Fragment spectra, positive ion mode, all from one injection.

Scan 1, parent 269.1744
71.0494  0.058 (C4H7O+)
79.0544  0.377 (C6H7+)
81.0337  0.040 (C5H5O+)
81.0700  1.000 (C6H9+)
83.0492  0.093 (C5H7O+)
83.0856  0.182 (C6H11+)
85.0649  0.086 (C5H9O+)
91.0542  0.208 (C7H7+)
93.0699  0.778 (C7H9+)
95.0492  0.091 (C6H7O+)
95.0855  0.317 (C7H11+)
97.0648  0.187 (C6H9O+)
99.0804  0.054 (C6H11O+)
105.0700  0.117 (C8H9+)
107.0855  0.483 (C8H11+)
109.0648  0.061 (C7H9O+)
109.1013  0.082 (C8H13+)
111.0805  0.124 (C7H11O+)
117.0698  0.116 (C9H9+)
119.0855  0.065 (C9H11+)
121.0648  0.035
121.1012  0.328 (C9H13+)
123.0805  0.033
123.1169  0.041 (C9H15+)
131.0855  0.154 (C10H11+)
133.1012  0.135 (C10H13+)
135.0800  0.036
135.1168  0.170 (C10H15+)
147.1169  0.032
149.0960  0.032
149.1326  0.684 (C11H17+)
151.0755  0.046 (C9H11O2+)
159.1170  0.311 (C12H15+)
177.1276  0.138 (C12H17O+ (loss of C3H8O3))
195.1378  0.168 (C12H19O2+ (loss of C3H6O2))
269.1742  0.564 (C15H25O4+ (precursor))
-> Composition C15H25O4+; not identified further. (p = 1.00). RT = 9.2 min

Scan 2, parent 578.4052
70.0654  0.048 (C4H8N+)
73.0286  0.018 (C3H5O2+)
79.0544  0.011 (C6H7+)
81.0700  0.027 (C6H9+)
85.0285  0.040 (C4H5O2+)
91.0390  0.035 (C3H7O3+)
91.0541  0.014 (C7H7+)
93.0700  0.014 (C7H9+)
95.0855  0.018 (C7H11+)
97.0284  0.033 (C5H5O2+)
105.0699  0.033 (C8H9+)
107.0855  0.031 (C8H11+)
109.1010  0.015 (C8H13+)
114.0913  0.030 (C6H12NO+)
117.0699  0.008 (C9H9+)
119.0855  0.027 (C9H11+)
121.1012  0.017 (C9H13+)
124.1121  0.032 (C8H14N+)
126.1277  0.048 (C8H16N+)
127.0390  0.011 (C6H7O3+)
131.0856  0.013 (C10H11+)
133.1012  0.025 (C10H13+)
135.1165  0.018 (C10H15+)
145.1012  0.031 (C11H13+)
147.1168  0.068 (C11H15+)
159.1168  0.040 (C12H15+)
161.1326  0.157 (C12H17+)
173.1327  0.026 (C13H17+)
199.1491  0.010 (C15H19+)
255.2106  0.123 (C19H27+)
273.2207  0.008 (C19H29O+)
435.2747  0.008 (C25H39O6+)
541.2633  0.016
542.2652  0.022
560.3945  0.098 (C33H54NO6+ (loss of H2O))
578.4052  1.000 (C33H56NO7+ (precursor))
-> Composition C33H56NO7+; not identified further. (p = 1.00). RT = 9.3 min

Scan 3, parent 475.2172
71.0494  0.169 (C4H7O+)
81.0336  0.117 (C5H5O+)
81.0700  0.054 (C6H9+)
83.0857  0.044 (C6H11+)
85.0285  0.234 (C4H5O2+)
85.0649  0.105 (C5H9O+)
87.0078  0.068 (C3H3O3+)
93.0698  0.061 (C7H9+)
95.0855  0.054 (C7H11+)
97.0284  0.084 (C5H5O2+)
99.0440  1.000 (C5H7O2+)
105.0182  0.069 (C3H5O4+)
107.0855  0.180 (C8H11+)
109.0284  0.125 (C6H5O2+)
109.0649  0.051 (C7H9O+)
109.1012  0.101 (C8H13+)
121.1012  0.086 (C9H13+)
123.0804  0.156 (C8H11O+)
123.1168  0.128 (C9H15+)
125.0961  0.064 (C8H13O+)
127.0390  0.175 (C6H7O3+)
133.1011  0.157 (C10H13+)
136.0618  0.051
138.0549  0.056
145.0494  0.043 (C6H9O4+)
147.1167  0.059 (C11H15+)
149.1325  0.084 (C11H17+)
151.1118  0.072 (C10H15O+)
159.0289  0.068 (C6H7O5+)
169.1223  0.215 (C10H17O2+)
173.1326  0.092 (C13H17+)
183.1380  0.264 (C11H19O2+)
191.1430  0.085 (C13H19O+)
209.1536  0.194 (C13H21O2+)
227.1643  0.823 (C13H23O3+)
447.3462  0.049
-> C22H35O11+; most likely C22H34O11 as [M+H]+. No structure assigned. (p = 0.82). RT = 9.3 min

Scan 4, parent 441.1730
86.0601  0.030
86.0966  0.005
87.0441  0.032 (C4H7O2+)
88.0757  0.017
93.0699  0.012
97.0285  0.011
107.0856  0.013
145.0285  0.005
156.1021  0.086
157.1051  0.014
174.1124  0.109
175.1155  0.017
177.0546  0.022 (C10H9O3+)
193.1203  0.041 (C10H18NaO2+)
201.0362  0.005
203.0536  0.006
227.0533  0.013
243.0476  0.056 (C8H12NaO7+)
245.0635  0.028 (C8H14NaO7+)
271.0424  0.011
286.2017  0.006
287.0368  0.324 (C9H12NaO9+)
289.0525  0.174 (C9H14NaO9+)
297.1007  0.015
337.1606  0.006
339.1119  0.013
355.1728  0.067 (C16H28NaO7+ (loss of C3H2O3))
379.1731  0.035 (C18H28NaO7+ (loss of CH2O3))
397.1834  0.385 (C18H30NaO8+ (loss of CO2))
423.1630  0.074 (C19H28NaO9+ (loss of H2O))
441.1732  1.000 (C19H30NaO10+ (precursor))
-> C19H30NaO10+; most likely C19H30O10 as [M+Na]+. No structure assigned. (p = 0.99). RT = 9.3 min

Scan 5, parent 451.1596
79.0544  0.053 (C6H7+)
81.0701  0.048 (C6H9+)
85.0284  0.041 (C4H5O2+)
91.0541  0.038
93.0698  0.043 (C7H9+)
95.0856  0.035
96.0807  0.038
97.0648  0.298 (C6H9O+)
105.0699  0.039
131.0855  0.040 (C10H11+)
141.0697  0.052 (C11H9+)
143.0853  0.033
147.0439  0.043 (C9H7O2+)
159.0444  0.034
159.0802  0.059 (C11H11O+)
161.0235  0.037
161.0595  0.079 (C10H9O2+)
163.0390  0.174 (C9H7O3+)
169.0647  0.253 (C12H9O+)
173.0236  0.099
173.0597  0.070 (C11H9O2+)
175.0389  0.080 (C10H7O3+)
187.0754  0.198 (C12H11O2+)
189.0911  0.055 (C12H13O2+)
195.0804  0.052 (C14H11O+)
197.0596  0.205 (C13H9O2+)
198.0672  0.040
200.0466  0.227 (C12H8O3+•)
213.0910  0.074 (C14H13O2+)
215.0703  1.000 (C13H11O3+)
217.0862  0.049 (C13H13O3+)
231.1016  0.060 (C14H15O3+)
241.0857  0.099 (C15H13O3+)
259.0961  0.999 (C15H15O4+)
433.1092  0.038
447.3469  0.075
-> Tentative composition C22H27O10+. (p = 0.70). RT = 9.4 min

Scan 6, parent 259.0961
97.0648  0.153 (C6H9O+)
115.0541  0.073 (C9H7+)
129.0701  0.050 (C10H9+)
131.0854  0.076 (C10H11+)
141.0698  0.237 (C11H9+)
143.0855  0.042 (C11H11+)
144.0570  0.051
145.0648  0.079 (C10H9O+)
147.0440  0.079 (C9H7O2+)
157.0648  0.046 (C11H9O+)
159.0444  0.039
159.0805  0.135 (C11H11O+)
160.0517  0.039
161.0597  0.257 (C10H9O2+ (loss of C5H6O2))
163.0388  0.066 (C9H7O3+ (loss of C6H8O))
167.0856  0.084 (C13H11+ (loss of C2H4O4))
169.0648  0.647 (C12H9O+ (loss of C3H6O3))
171.0804  0.056 (C12H11O+ (loss of C3H4O3))
173.0236  0.055
173.0598  0.125 (C11H9O2+ (loss of C4H6O2))
174.0673  0.041
175.0390  0.255 (C10H7O3+ (loss of C5H8O))
175.0752  0.060 (C11H11O2+ (loss of C4H4O2))
185.0599  0.050 (C12H9O2+ (loss of C3H6O2))
187.0753  0.409 (C12H11O2+ (loss of C3H4O2))
189.0547  0.060 (C11H9O3+ (loss of C4H6O))
189.0910  0.109 (C12H13O2+ (loss of C3H2O2))
195.0804  0.114 (C14H11O+ (loss of CH2O2 + H2O))
197.0596  0.433 (C13H9O2+ (loss of C2H6O2))
198.0676  0.086
200.0468  0.623 (C12H8O3+•)
213.0909  0.117 (C14H13O2+ (loss of CH2O2))
215.0703  1.000 (C13H11O3+ (loss of C2H4O))
217.0863  0.072 (C13H13O3+ (loss of C2H2O))
241.0856  0.109 (C15H13O3+ (loss of H2O))
259.0960  0.383 (C15H15O4+ (precursor))
-> Composition C15H15O4+; not identified further. (p = 0.99). RT = 9.4 min

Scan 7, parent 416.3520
70.0655  0.035 (C4H8N+)
79.0544  0.011 (C6H7+)
81.0699  0.014 (C6H9+)
91.0542  0.008 (C7H7+)
93.0699  0.013 (C7H9+)
95.0855  0.014 (C7H11+)
105.0698  0.024 (C8H9+)
107.0855  0.032 (C8H11+)
109.1010  0.008 (C8H13+)
114.0914  0.019 (C6H12NO+)
119.0857  0.016 (C9H11+)
121.1013  0.014 (C9H13+)
124.1122  0.033 (C8H14N+)
126.1276  0.043 (C8H16N+)
131.0854  0.009 (C10H11+)
133.1012  0.019 (C10H13+)
135.1168  0.018 (C10H15+)
145.1010  0.024 (C11H13+)
147.1169  0.042 (C11H15+)
149.1323  0.008 (C11H17+)
159.1168  0.042 (C12H15+)
161.1325  0.227 (C12H17+)
163.1116  0.008 (C11H15O+)
173.1322  0.019 (C13H17+)
185.1326  0.005 (C14H17+)
187.1480  0.005 (C14H19+)
199.1479  0.010 (C15H19+)
213.1635  0.007 (C16H21+)
215.1792  0.006 (C16H23+)
255.2106  0.088 (C19H27+)
273.2209  0.076 (C19H29O+)
398.3418  0.147 (C27H44NO+ (loss of H2O))
416.3523  1.000 (C27H46NO2+ (precursor))
-> [M+H]+ of Tomatidine (C27H45NO2); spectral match. CC1CCC2(NC1)OC1CC3C4CCC5CC(O)CCC5(C)C4CCC3(C)C1C2C. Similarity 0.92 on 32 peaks. RT = 9.4 min

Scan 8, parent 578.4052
70.0654  0.050 (C4H8N+)
73.0287  0.018 (C3H5O2+)
79.0543  0.010 (C6H7+)
81.0700  0.021 (C6H9+)
85.0285  0.039 (C4H5O2+)
91.0390  0.035 (C3H7O3+)
91.0541  0.013 (C7H7+)
93.0699  0.015 (C7H9+)
95.0855  0.014 (C7H11+)
97.0284  0.028 (C5H5O2+)
105.0699  0.031 (C8H9+)
107.0855  0.025 (C8H11+)
109.1011  0.016 (C8H13+)
114.0914  0.028 (C6H12NO+)
117.0695  0.007 (C9H9+)
119.0856  0.016 (C9H11+)
121.1013  0.014 (C9H13+)
123.1169  0.008 (C9H15+)
124.1121  0.030 (C8H14N+)
126.1277  0.043 (C8H16N+)
127.0391  0.013 (C6H7O3+)
131.0854  0.013 (C10H11+)
133.1011  0.020 (C10H13+)
135.1169  0.013 (C10H15+)
145.1011  0.033 (C11H13+)
147.1168  0.066 (C11H15+)
159.1169  0.043 (C12H15+)
161.1325  0.151 (C12H17+)
173.1323  0.026 (C13H17+)
177.0542  0.009 (C10H9O3+)
199.1479  0.011 (C15H19+)
255.2105  0.118 (C19H27+)
273.2195  0.009
398.3412  0.018 (C27H44NO+)
560.3948  0.101 (C33H54NO6+ (loss of H2O))
578.4053  1.000 (C33H56NO7+ (precursor))
-> Composition C33H56NO7+; not identified further. Class: Steroids and steroid derivatives. (p = 1.00). RT = 9.4 min

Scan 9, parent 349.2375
79.0544  0.506 (C6H7+)
81.0700  0.687 (C6H9+)
83.0856  0.139 (C6H11+)
91.0542  0.516 (C7H7+)
93.0699  0.477 (C7H9+)
95.0491  0.115 (C6H7O+)
95.0855  0.451 (C7H11+)
97.0648  0.295 (C6H9O+)
105.0698  0.683 (C8H9+)
107.0855  0.501 (C8H11+)
109.0648  0.174 (C7H9O+)
109.1013  0.177 (C8H13+)
117.0699  0.307 (C9H9+)
119.0855  0.632 (C9H11+)
121.1012  0.231 (C9H13+)
129.0697  0.108 (C10H9+)
131.0855  0.494 (C10H11+)
133.1012  0.560 (C10H13+)
135.1167  0.189 (C10H15+)
143.0855  0.157 (C11H11+)
145.1012  0.796 (C11H13+)
147.1168  0.395 (C11H15+)
149.0961  0.247 (C10H13O+)
157.1012  0.174 (C12H13+)
159.1169  0.386 (C12H15+)
161.1326  0.149 (C12H17+)
163.1116  0.153 (C11H15O+)
171.1167  0.200 (C13H15+)
173.1325  0.219 (C13H17+)
183.1168  0.125 (C14H15+)
197.1322  0.114
229.1949  0.115 (C17H25+)
239.1791  0.214 (C18H23+)
257.1897  0.598 (C18H25O+ (loss of C3H8O3))
275.2002  0.756 (C18H27O2+ (loss of C3H6O2))
349.2379  1.000 (C21H33O4+ (precursor))
-> Composition C21H33O4+; not identified further. (p = 1.00). RT = 9.4 min

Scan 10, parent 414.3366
70.0654  0.036 (C4H8N+)
81.0700  0.011 (C6H9+)
91.0538  0.005
93.0698  0.012 (C7H9+)
95.0855  0.015 (C7H11+)
96.0808  0.005
105.0698  0.021 (C8H9+)
107.0854  0.017 (C8H11+)
109.1013  0.008 (C8H13+)
114.0914  0.021 (C6H12NO+)
119.0856  0.014 (C9H11+)
121.1012  0.009 (C9H13+)
123.0804  0.017 (C8H11O+)
124.1121  0.033 (C8H14N+)
126.1277  0.050 (C8H16N+)
133.1011  0.007
135.1167  0.006
145.1010  0.008
147.1167  0.010 (C11H15+)
149.0963  0.005
149.1325  0.020 (C11H17+)
157.1013  0.007
159.1169  0.013 (C12H15+)
161.0965  0.009 (C11H13O+)
161.1325  0.207 (C12H17+)
197.1320  0.005
201.1641  0.007
213.1636  0.016 (C16H21+)
253.1949  0.025 (C19H25+)
271.2053  0.083 (C19H27O+)
396.3262  0.132 (C27H42NO+ (loss of H2O))
414.3367  1.000 (C27H44NO2+ (precursor))
-> Composition C27H44NO2+; not identified further. Class: Steroids and steroid derivatives. (p = 1.00). RT = 9.4 min

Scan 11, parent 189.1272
79.0535  0.023
81.0690  0.021
85.0275  0.025
91.0542  0.092 (C7H7+ (loss of C6H10O))
93.0699  0.023
95.0490  0.021
97.0284  0.041
105.0699  0.137 (C8H9+ (loss of C5H8O))
107.0855  0.039 (C8H11+ (loss of C5H6O))
115.0543  0.038 (C9H7+ (loss of C4H10O))
117.0699  0.043 (C9H9+ (loss of C4H8O))
119.0855  0.203 (C9H11+ (loss of C4H6O))
128.0619  0.050
129.0698  0.069 (C10H9+ (loss of C3H8O))
130.0777  0.032
131.0855  0.126 (C10H11+ (loss of C3H6O))
133.0648  0.029 (C9H9O+ (loss of C4H8))
133.1011  0.079 (C10H13+ (loss of C3H4O))
141.0699  0.044 (C11H9+ (loss of C2H8O))
143.0855  0.098 (C11H11+ (loss of C2H6O))
145.1011  0.165 (C11H13+ (loss of C2H4O))
147.0805  0.118 (C10H11O+ (loss of C3H6))
147.1168  0.161 (C11H15+ (loss of C2H2O))
156.0935  0.469 (C12H12+•)
159.0809  0.040 (C11H11O+ (loss of C2H6))
159.1168  0.133 (C12H15+ (loss of CH2O))
160.0521  0.042
161.0597  0.129
161.0963  0.047 (C11H13O+ (loss of C2H4))
161.1325  0.041 (C12H17+ (loss of CO))
165.0211  0.022
171.0816  0.028
171.1168  0.686 (C13H15+ (loss of H2O))
174.0679  0.054
174.1039  0.086 (C12H14O+•)
189.1273  1.000 (C13H17O+ (precursor))
-> Composition C13H17O+; not identified further. (p = 1.00). RT = 9.4 min

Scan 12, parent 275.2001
70.0655  0.048
79.0545  0.127 (C6H7+)
81.0700  0.202 (C6H9+)
83.0493  0.066 (C5H7O+)
88.0757  0.074
91.0542  0.220 (C7H7+)
93.0699  0.224 (C7H9+)
95.0491  0.057 (C6H7O+)
95.0855  0.208 (C7H11+)
97.0648  0.073 (C6H9O+)
105.0699  0.341 (C8H9+)
106.0863  0.052
107.0853  0.191 (C8H11+)
109.0648  0.056 (C7H9O+)
109.1011  0.083 (C8H13+)
117.0698  0.066 (C9H9+)
119.0855  0.294 (C9H11+)
121.1012  0.135 (C9H13+)
131.0855  0.141 (C10H11+)
133.1012  0.345 (C10H13+)
135.0804  0.075 (C9H11O+)
135.1167  0.088 (C10H15+)
137.0960  0.113 (C9H13O+)
145.1011  0.161 (C11H13+)
147.1168  0.229 (C11H15+)
149.0961  0.082 (C10H13O+)
157.1012  0.049 (C12H13+)
159.1168  0.117 (C12H15+)
161.0961  0.074 (C11H13O+)
161.1326  0.083 (C12H17+)
163.1118  0.072 (C11H15O+)
173.1325  0.071 (C13H17+)
187.1482  0.060 (C14H19+ (loss of C4H8O2))
217.1587  0.062 (C15H21O+ (loss of C3H6O))
257.1897  0.127 (C18H25O+ (loss of H2O))
275.2002  1.000 (C18H27O2+ (precursor))
-> Level 4: C18H27O2+. Possibly an in-source product of scan 9. RT = 9.5 min

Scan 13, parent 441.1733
79.0543  0.012
81.0701  0.017
93.0698  0.017
95.0858  0.015
97.0286  0.023
105.0701  0.015
107.0854  0.015
109.1012  0.010
119.0850  0.014
121.1011  0.012
133.1013  0.015
165.0908  0.029
193.1199  0.025
203.0528  0.026
227.0532  0.015
245.0631  0.090 (C8H14NaO7+)
271.0427  0.022
287.0370  0.043 (C9H12NaO9+)
289.0526  1.000 (C9H14NaO9+)
355.1722  0.035
379.1726  0.012
397.1830  0.204 (C18H30NaO8+ (loss of CO2))
423.1618  0.031
441.1727  0.788 (C19H30NaO10+ (precursor))
-> C19H30NaO10+; most likely C19H30O10 as [M+Na]+. No structure assigned. (p = 0.98). RT = 9.5 min.
Candidates for C19H30O10 [M+Na]+, with the chance of each: CC(C)C1=CC(OC2OC(COC(=O)CC(=O)O)C(O)C(O)C2O)C(C)(O)CC1: 17% | C=CC(C)(O)CCC=C(C)COC1OC(COC(=O)CC(=O)O)C(O)C(O)C1O (in silico): 5% | something else: 78%

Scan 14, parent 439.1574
79.0546  0.007
81.0338  0.007
81.0702  0.012
83.0493  0.006
85.0286  0.010
85.0650  0.006
91.0541  0.012
93.0701  0.010
95.0492  0.009
95.0855  0.009
97.0285  0.009
105.0700  0.011
107.0856  0.012
109.0649  0.020 (C7H9O+)
109.1012  0.013
119.0857  0.007
121.0649  0.008
121.1014  0.010
127.0388  0.008
133.1009  0.014
145.1015  0.007
147.1172  0.007
185.0423  0.010
191.1048  0.025 (C10H16NaO2+)
203.0524  0.028 (C6H12NaO6+)
227.0526  0.017 (C8H12NaO6+)
245.0630  0.099 (C8H14NaO7+)
271.0413  0.012
287.0371  0.032 (C9H12NaO9+)
289.0526  0.322 (C9H14NaO9+)
353.1573  0.078 (C16H26NaO7+ (loss of C3H2O3))
377.1572  0.008
395.1677  0.392 (C18H28NaO8+ (loss of CO2))
439.1574  1.000 (C19H28NaO10+ (precursor))
-> C19H28NaO10+; most likely C19H28O10 as [M+Na]+. No structure assigned. (p = 0.98). RT = 9.5 min

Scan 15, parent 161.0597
78.9307  0.005
79.0544  0.018
81.0700  0.011
91.0542  0.070 (C7H7+ (loss of C3H2O2))
93.0699  0.009
95.0492  0.010
100.0758  0.005
103.0542  0.015
105.0335  0.016
105.0699  0.237 (C8H9+ (loss of C2O2))
115.0542  0.167 (C9H7+ (loss of CH2O2))
117.0698  0.014
119.0492  0.006
119.0856  0.121
119.9571  0.008
128.0616  0.010
131.0490  0.005
131.0864  0.008
133.0285  0.006
133.0648  0.518 (C9H9O+ (loss of CO))
133.1011  0.069
143.0493  0.020
143.0853  0.013
146.0726  0.008
161.0598  1.000 (C10H9O2+ (precursor))
-> Composition C10H9O2+; not identified further. (p = 1.00). RT = 9.5 min

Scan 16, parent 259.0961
91.0542  0.047 (C7H7+)
95.0491  0.060 (C6H7O+)
97.0648  0.154 (C6H9O+)
109.0283  0.063 (C6H5O2+)
115.0541  0.068 (C9H7+)
129.0699  0.047 (C10H9+)
131.0856  0.049 (C10H11+)
133.0649  0.046 (C9H9O+)
141.0698  0.130 (C11H9+)
143.0854  0.069 (C11H11+)
157.0648  0.046 (C11H9O+)
159.0805  0.049 (C11H11O+)
160.0519  0.332 (C10H8O2+•)
161.0598  1.000 (C10H9O2+ (loss of C5H6O2))
163.0390  0.110 (C9H7O3+ (loss of C6H8O))
167.0857  0.105 (C13H11+ (loss of C2H4O4))
169.0648  0.210 (C12H9O+ (loss of C3H6O3))
171.0806  0.047 (C12H11O+ (loss of C3H4O3))
173.0238  0.054
173.0598  0.072 (C11H9O2+ (loss of C4H6O2))
174.0675  0.047
175.0391  0.091 (C10H7O3+ (loss of C5H8O))
175.0753  0.055 (C11H11O2+ (loss of C4H4O2))
187.0755  0.165 (C12H11O2+ (loss of C3H4O2))
189.0910  0.982 (C12H13O2+ (loss of C3H2O2))
195.0806  0.160 (C14H11O+ (loss of CH2O2 + H2O))
197.0597  0.137 (C13H9O2+ (loss of C2H6O2))
198.0676  0.046
200.0468  0.170 (C12H8O3+•)
203.0701  0.069 (C12H11O3+ (loss of C3H4O))
213.0909  0.180 (C14H13O2+ (loss of CH2O2))
215.0703  0.666 (C13H11O3+ (loss of C2H4O))
215.1060  0.047 (C14H15O2+ (loss of CO2))
217.0860  0.270 (C13H13O3+ (loss of C2H2O))
241.0861  0.107 (C15H13O3+ (loss of H2O))
259.0961  0.709 (C15H15O4+ (precursor))
-> Composition C15H15O4+; not identified further. (p = 0.99). RT = 9.5 min

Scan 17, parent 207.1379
79.0544  0.058 (C6H7+)
81.0700  0.088 (C6H9+)
85.0649  0.073 (C5H9O+)
91.0542  0.142 (C7H7+)
93.0699  0.164 (C7H9+)
95.0491  0.066 (C6H7O+)
95.0855  1.000 (C7H11+)
105.0698  0.196 (C8H9+)
107.0855  0.204 (C8H11+)
109.0647  0.076 (C7H9O+ (loss of C6H10O))
109.1011  0.071 (C8H13+ (loss of C5H6O2))
115.9640  0.124
119.0491  0.102 (C8H7O+ (loss of C5H12O))
119.0855  0.313 (C9H11+ (loss of C4H8O2))
121.0650  0.055 (C8H9O+ (loss of C5H10O))
121.1011  0.189 (C9H13+ (loss of C4H6O2))
123.0804  0.554 (C8H11O+ (loss of C5H8O))
123.1167  0.085 (C9H15+ (loss of C4H4O2))
131.0855  0.062 (C10H11+ (loss of C3H8O2))
133.1011  0.126 (C10H13+ (loss of C3H6O2))
133.9747  0.066
135.1167  0.062 (C10H15+ (loss of C3H4O2))
137.0962  0.063 (C9H13O+ (loss of C4H6O))
147.0442  0.089
147.0804  0.081 (C10H11O+ (loss of C3H8O))
147.1168  0.230 (C11H15+ (loss of C2H4O2))
149.0962  0.455 (C10H13O+ (loss of C3H6O))
151.0753  0.066 (C9H11O2+ (loss of C4H8))
161.0963  0.053 (C11H13O+ (loss of C2H6O))
161.1325  0.243 (C12H17+ (loss of CH2O2))
163.1115  0.052 (C11H15O+ (loss of C2H4O))
165.1274  0.115 (C11H17O+ (loss of C2H2O))
171.1168  0.074 (C13H15+ (loss of 2 H2O))
175.0389  0.063
189.1273  0.255 (C13H17O+ (loss of H2O))
207.1379  0.454 (C13H19O2+ (precursor))
-> Composition C13H19O2+; not identified further. (p = 1.00). RT = 9.5 min

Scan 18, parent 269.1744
71.0495  0.053 (C4H7O+)
79.0544  0.401 (C6H7+)
81.0700  1.000 (C6H9+)
83.0493  0.096 (C5H7O+)
83.0856  0.210 (C6H11+)
85.0648  0.077 (C5H9O+)
91.0542  0.257 (C7H7+)
93.0699  0.829 (C7H9+)
95.0492  0.093 (C6H7O+)
95.0855  0.316 (C7H11+)
97.0648  0.217 (C6H9O+)
97.1011  0.033
99.0804  0.062 (C6H11O+)
105.0699  0.120 (C8H9+)
107.0855  0.441 (C8H11+)
109.0646  0.053 (C7H9O+)
109.1011  0.081 (C8H13+)
111.0805  0.126 (C7H11O+)
117.0698  0.162 (C9H9+)
119.0855  0.063 (C9H11+)
121.1012  0.259 (C9H13+)
123.0801  0.033
123.1168  0.056 (C9H15+)
131.0856  0.171 (C10H11+)
133.1012  0.195 (C10H13+)
135.0803  0.043 (C9H11O+)
135.1168  0.190 (C10H15+)
147.1163  0.034
149.1325  0.550 (C11H17+)
151.1118  0.034
159.1169  0.357 (C12H15+)
177.1275  0.177 (C12H17O+ (loss of C3H8O3))
195.1379  0.176 (C12H19O2+ (loss of C3H6O2))
223.0748  0.062
251.0696  0.069
269.1744  0.734 (C15H25O4+ (precursor))
-> Composition C15H25O4+; not identified further. (p = 1.00). RT = 9.5 min

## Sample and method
Source: Solanum lycopersicum
Acquired on: Q Exactive
Study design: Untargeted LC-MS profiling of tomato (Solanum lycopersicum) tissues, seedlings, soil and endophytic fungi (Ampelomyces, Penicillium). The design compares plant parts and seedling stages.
Material: Leaves
Method: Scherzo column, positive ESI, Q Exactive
Extract: methanol-water (1:1)
Project: Tomato Endophyte Positive Mode
MassIVE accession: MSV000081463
